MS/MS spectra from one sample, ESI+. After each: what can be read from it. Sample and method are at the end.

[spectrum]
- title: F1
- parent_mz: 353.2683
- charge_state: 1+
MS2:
67.055 (724) <C5H7+>
69.070 (195) <C5H9+>
79.055 (267) <C6H7+>
81.070 (1000) <C6H9+>
93.070 (605) <C7H9+>
95.086 (897) <C7H11+>
105.070 (183) <C8H9+>
107.086 (562) <C8H11+>
109.101 (585) <C8H13+>
119.086 (232) <C9H11+>
121.101 (612)
123.117 (337) <C9H15+>
131.085 (280) <C10H11+>
133.101 (228) <C10H13+>
135.117 (533) <C10H15+>
145.101 (232) <C11H13+>
147.117 (206) <C11H15+>
149.132 (434) <C11H17+>
159.117 (247) <C12H15+ loss of C9H22O4>
173.132 (288) <C13H17+ loss of C8H20O4>
189.006 (169)
261.221 (485) <C18H29O+ loss of C3H8O3>
MG 18:3, C21H36O4, [M+H]+ (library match). Class: monoacylglycerol. Eluted at 5.7 min.

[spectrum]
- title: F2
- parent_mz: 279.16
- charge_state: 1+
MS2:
57.071 (254) <C4H9+>
67.055 (108) <C5H7+>
69.070 (35) <C5H9+>
81.070 (152) <C6H9+ loss of C10H14O4>
93.070 (56)
95.086 (138) <C7H11+ loss of C9H12O4>
109.101 (56) <C8H13+ loss of C8H10O4>
149.023 (1000) <C8H5O3+ loss of C8H18O>
150.027 (56)
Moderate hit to Dibutyl phthalate, O(CCCC)C(=O)c1ccccc1C(=O)OCCCC; C16H22O4 as [M+H]+. The formula is firmer than the structure. Belongs to Benzenoids > Benzene and substituted derivatives. Eluted at 6.0 min.

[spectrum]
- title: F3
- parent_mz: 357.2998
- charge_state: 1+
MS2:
55.055 (283) <C4H7+>
57.071 (438) <C4H9+>
67.055 (459) <C5H7+>
69.070 (804) <C5H9+>
71.086 (286) <C5H11+>
79.055 (235) <C6H7+>
81.070 (693) <C6H9+>
83.086 (605) <C6H11+>
85.102 (141) <C6H13+>
93.070 (393) <C7H9+>
95.086 (789) <C7H11+>
97.065 (229) <C6H9O+>
97.102 (448) <C7H13+>
107.086 (486) <C8H11+>
109.101 (458) <C8H13+>
111.117 (146) <C8H15+>
121.101 (1000)
123.117 (149) <C9H15+>
135.117 (672) <C10H15+>
149.133 (254) <C11H17+>
163.148 (104) <C12H19+ loss of C9H22O4>
247.241 (157)
C21H40O4, seen as [M+H]+: MG 18:1. Belongs to monoacylglycerol. Eluted at 6.1 min.

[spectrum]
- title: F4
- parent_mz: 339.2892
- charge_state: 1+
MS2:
55.055 (442) <C4H7+>
57.034 (353) <C3H5O+>
57.071 (387) <C4H9+>
67.055 (365) <C5H7+>
69.070 (1000) <C5H9+>
71.086 (229) <C5H11+>
79.055 (136) <C6H7+>
81.070 (599) <C6H9+>
83.086 (856) <C6H11+>
85.102 (81) <C6H13+>
93.070 (219) <C7H9+>
95.086 (701) <C7H11+>
97.065 (141) <C6H9O+>
97.102 (571) <C7H13+>
107.086 (200) <C8H11+>
109.101 (359) <C8H13+>
111.117 (131) <C8H15+>
121.101 (374)
123.117 (119) <C9H15+>
135.117 (264) <C10H15+>
149.133 (128) <C11H17+ loss of C10H22O3>
339.291 (84) <C21H39O3+ (precursor)>
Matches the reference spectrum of MG 18:1: C21H40O4, ion [M+H-H2O]+. (monoacylglycerol). Eluted at 6.1 min.

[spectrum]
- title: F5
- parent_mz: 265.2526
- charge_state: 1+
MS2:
55.055 (342) <C4H7+>
57.071 (351) <C4H9+>
67.055 (542) <C5H7+ loss of C13H26O>
69.070 (1000) <C5H9+ loss of C13H24O>
71.086 (189) <C5H11+ loss of C13H22O>
79.055 (200) <C6H7+ loss of C12H26O>
81.070 (798) <C6H9+ loss of C12H24O>
83.086 (860) <C6H11+ loss of C12H22O>
93.070 (339) <C7H9+ loss of C11H24O>
95.086 (887) <C7H11+ loss of C11H22O>
97.065 (299) <C6H9O+ loss of C12H24>
97.102 (722) <C7H13+ loss of C11H20O>
107.086 (344) <C8H11+ loss of C10H22O>
109.101 (530) <C8H13+ loss of C10H20O>
111.081 (193) <C7H11O+ loss of C11H22>
111.117 (243) <C8H15+ loss of C10H18O>
121.101 (928)
123.117 (170) <C9H15+ loss of C9H18O>
135.117 (624) <C10H15+ loss of C8H18O>
149.132 (279) <C11H17+ loss of C7H16O>
247.242 (206) <C18H31+ loss of H2O>
265.252 (200) <C18H33O+ (precursor)>
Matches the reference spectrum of FA 18:1: C18H34O2, ion [M+H-H2O]+. Compound class: fatty acid. Eluted at 6.1 min.

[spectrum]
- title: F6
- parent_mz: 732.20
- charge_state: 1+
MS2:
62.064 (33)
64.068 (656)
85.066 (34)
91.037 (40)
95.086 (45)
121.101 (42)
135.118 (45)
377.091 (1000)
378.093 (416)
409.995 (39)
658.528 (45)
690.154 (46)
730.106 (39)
Not annotated. Eluted at 6.2 min.

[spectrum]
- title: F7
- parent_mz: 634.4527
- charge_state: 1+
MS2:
57.071 (203) <C4H9+>
71.086 (479) <C5H11+>
73.065 (32)
85.102 (280) <C6H13+>
87.045 (138) <C4H7O2+>
89.060 (1000) <C4H9O2+>
93.070 (33) <C7H9+>
121.065 (236) <C8H9O+>
133.086 (337) <C6H13O3+>
135.081 (42) <C9H11O+>
147.081 (120) <C10H11O+>
149.096 (47) <C10H13O+>
163.112 (40) <C11H15O+>
165.091 (68) <C10H13O2+>
247.205 (245) <C17H27O+>
291.232 (120) <C19H31O2+>
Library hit: Nonoxynol-9; C33H60O10; [M+NH4]+; CCCCCCCCCc1ccc(OCCOCCOCCOCCOCCOCCOCCOCCOCCO)cc1. Compound class: Benzenoids > Phenol ethers. Eluted at 6.5 min.

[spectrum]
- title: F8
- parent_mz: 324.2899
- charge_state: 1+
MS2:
55.055 (34) <C4H7+>
62.061 (1000) <C2H8NO+>
67.055 (116) <C5H7+>
69.070 (52) <C5H9+>
81.070 (152) <C6H9+>
83.086 (41) <C6H11+>
93.070 (39) <C7H9+>
95.086 (159) <C7H11+>
107.086 (31) <C8H11+>
109.102 (79) <C8H13+>
121.101 (36)
123.117 (32) <C9H15+>
306.279 (33) <C20H36NO+ loss of H2O>
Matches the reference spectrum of NAE 18:2: C20H37NO2, ion [M+H]+. Compound class: N-acylethanolamine. Eluted at 6.5 min.

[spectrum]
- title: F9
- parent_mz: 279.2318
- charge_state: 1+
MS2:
55.055 (68) <C4H7+>
57.071 (63) <C4H9+>
67.055 (788) <C5H7+>
69.070 (121) <C5H9+>
79.055 (70) <C6H7+>
81.070 (1000) <C6H9+ loss of C12H22O2>
83.086 (101) <C6H11+ loss of C12H20O2>
93.070 (106) <C7H9+ loss of C11H22O2>
95.086 (897) <C7H11+ loss of C11H20O2>
97.102 (43) <C7H13+ loss of C11H18O2>
107.086 (104) <C8H11+ loss of C10H20O2>
109.101 (364) <C8H13+ loss of C10H18O2>
121.101 (91)
123.117 (164) <C9H15+ loss of C9H16O2>
131.085 (59) <C10H11+ loss of C8H20O2>
133.101 (42) <C10H13+ loss of C8H18O2>
135.117 (111) <C10H15+ loss of C8H16O2>
137.132 (85) <C10H17+ loss of C8H14O2>
149.023 (253)
149.133 (59) <C11H17+ loss of C7H14O2>
159.117 (48)
173.133 (62)
C18H32O3, seen as [M+H-H2O]+: FA 18:2;O. Belongs to fatty acid. Eluted at 6.6 min.

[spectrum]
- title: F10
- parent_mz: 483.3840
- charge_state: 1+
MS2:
69.071 (474) <C5H9+>
81.070 (401) <C6H9+>
95.086 (721) <C7H11+>
105.070 (305) <C8H9+>
107.086 (616) <C8H11+>
109.102 (559) <C8H13+>
119.086 (500) <C9H11+>
121.101 (1000)
123.117 (531) <C9H15+>
133.101 (791) <C10H13+>
135.117 (637) <C10H15+>
145.101 (421) <C11H13+>
147.117 (831) <C11H15+>
149.132 (358) <C11H17+>
159.117 (493) <C12H15+>
161.133 (693) <C12H17+>
163.148 (413) <C12H19+>
173.133 (383) <C13H17+>
175.148 (662) <C13H19+>
187.148 (390) <C14H19+>
189.164 (581) <C14H21+>
201.164 (365) <C15H21+>
Level 3: C32H50O3 | [M+H]+ | C=C(C)C1CCC2(COC(C)=O)CCC3(C)C(CCC4C5(C)CCC(=O)C(C)(C)C5CCC43C)C12 or isomer. (Lipids and lipid-like molecules > Prenol lipids). Eluted at 6.6 min.

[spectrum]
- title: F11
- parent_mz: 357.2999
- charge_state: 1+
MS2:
55.055 (245) <C4H7+>
57.071 (449) <C4H9+>
67.055 (542) <C5H7+>
69.070 (806) <C5H9+>
71.086 (272) <C5H11+>
79.055 (206) <C6H7+>
81.070 (754) <C6H9+>
83.086 (660) <C6H11+>
85.101 (172) <C6H13+>
93.070 (416) <C7H9+>
95.086 (763) <C7H11+>
97.065 (364) <C6H9O+>
97.101 (473) <C7H13+>
107.086 (571) <C8H11+>
109.101 (454) <C8H13+>
111.117 (172) <C8H15+>
121.101 (1000)
123.117 (171) <C9H15+>
135.117 (740) <C10H15+>
149.132 (305) <C11H17+>
163.148 (172) <C12H19+ loss of C9H22O4>
247.242 (179) <C18H31+ loss of C3H10O4>
[M+H]+ of MG 18:1, C21H40O4; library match, given at the level the spectrum supports. Compound class: monoacylglycerol. Eluted at 6.7 min.

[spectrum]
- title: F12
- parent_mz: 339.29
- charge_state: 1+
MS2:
55.055 (479) <C4H7+>
57.034 (293) <C3H5O+>
57.071 (407) <C4H9+>
60.045 (305)
67.055 (362) <C5H7+>
69.070 (1000) <C5H9+>
71.086 (234) <C5H11+>
79.055 (134) <C6H7+>
81.070 (568) <C6H9+>
83.086 (780) <C6H11+>
85.101 (121) <C6H13+>
93.070 (200) <C7H9+>
95.086 (612) <C7H11+>
97.065 (112) <C6H9O+>
97.101 (564) <C7H13+>
107.086 (228) <C8H11+>
109.101 (331) <C8H13+>
111.117 (160) <C8H15+>
121.101 (330)
123.117 (118) <C9H15+>
135.117 (222) <C10H15+>
298.273 (248)
[M+H-H2O]+ of MG 18:1, C21H40O4; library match, given at the level the spectrum supports. Compound class: monoacylglycerol. Eluted at 6.7 min.

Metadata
Organism: Euphorbiaceae
Acquired on: Q-Exactive Plus
Preparation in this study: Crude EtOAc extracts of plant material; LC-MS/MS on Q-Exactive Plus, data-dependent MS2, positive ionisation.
Extract: ethyl acetate
Method: Q-Exactive Plus, ddMS2, positive mode
Setting: New Caledonia
Material: plant crude extract
Dataset: New Caledonian Euphorbiaceae part2
